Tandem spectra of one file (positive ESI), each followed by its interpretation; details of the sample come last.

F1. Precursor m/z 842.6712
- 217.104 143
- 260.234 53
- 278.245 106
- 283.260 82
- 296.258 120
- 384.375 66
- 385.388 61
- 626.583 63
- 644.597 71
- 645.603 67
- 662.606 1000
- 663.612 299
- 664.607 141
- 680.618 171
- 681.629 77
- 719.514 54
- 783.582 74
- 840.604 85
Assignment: C48H92NO10+; most likely C48H91NO10 as [M+H]+. No structure assigned. Class: Sphingolipids. Observed at 10.3 min.
Peak formulas, by exact mass: 680.618 C42H82NO5+; 662.606 C42H80NO4+; 645.603 C39H81O6+; 644.597 C42H78NO3+; 296.258 C18H34NO2+

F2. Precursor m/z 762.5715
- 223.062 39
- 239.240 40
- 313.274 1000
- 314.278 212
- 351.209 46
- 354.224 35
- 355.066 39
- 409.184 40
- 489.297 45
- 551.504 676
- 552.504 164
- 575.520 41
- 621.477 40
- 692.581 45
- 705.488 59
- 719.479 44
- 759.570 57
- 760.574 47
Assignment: The ion is C41H80NO11+. Observed at 10.8 min.
Peak formulas, by exact mass: 551.504 C35H67O4+; 351.209 C27H27+; 313.274 C19H37O3+

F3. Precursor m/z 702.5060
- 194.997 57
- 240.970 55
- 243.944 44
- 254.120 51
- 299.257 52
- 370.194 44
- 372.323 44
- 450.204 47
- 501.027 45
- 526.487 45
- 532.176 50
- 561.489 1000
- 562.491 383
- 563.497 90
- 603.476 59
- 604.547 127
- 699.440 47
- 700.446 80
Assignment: [M+H]+ of PE 33:2, C38H72NO8P (rule-based lipid annotation). Sum composition; the individual chains are not resolved. Observed at 12.1 min.
Peak formulas, by exact mass: 603.476 C34H68O6P+ loss of C4H5NO2; 561.489 C36H65O4+; 299.257 C18H35O3+

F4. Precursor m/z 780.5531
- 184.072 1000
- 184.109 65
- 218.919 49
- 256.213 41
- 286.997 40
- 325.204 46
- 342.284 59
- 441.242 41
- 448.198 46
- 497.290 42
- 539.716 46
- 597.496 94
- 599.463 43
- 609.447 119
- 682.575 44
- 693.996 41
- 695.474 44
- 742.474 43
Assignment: Level 3: PC 36:5 | C44H78NO8P | [M+H]+. Sum composition; the individual chains are not resolved. Observed at 12.1 min.
Peak formulas, by exact mass: 682.575 C44H76NO4+ loss of H3PO4; 609.447 C32H66O8P+; 599.463 C31H68O8P+; 441.242 C23H38O6P+; 184.109 C6H19NO3P+; 184.072 C9H12O4+•

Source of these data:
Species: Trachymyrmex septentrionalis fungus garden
Instrument: maXis
Extract: dichloromethane/methanol
Method: C18 reversed phase, ESI, maXis Q-TOF
Material: fungus garden
Title: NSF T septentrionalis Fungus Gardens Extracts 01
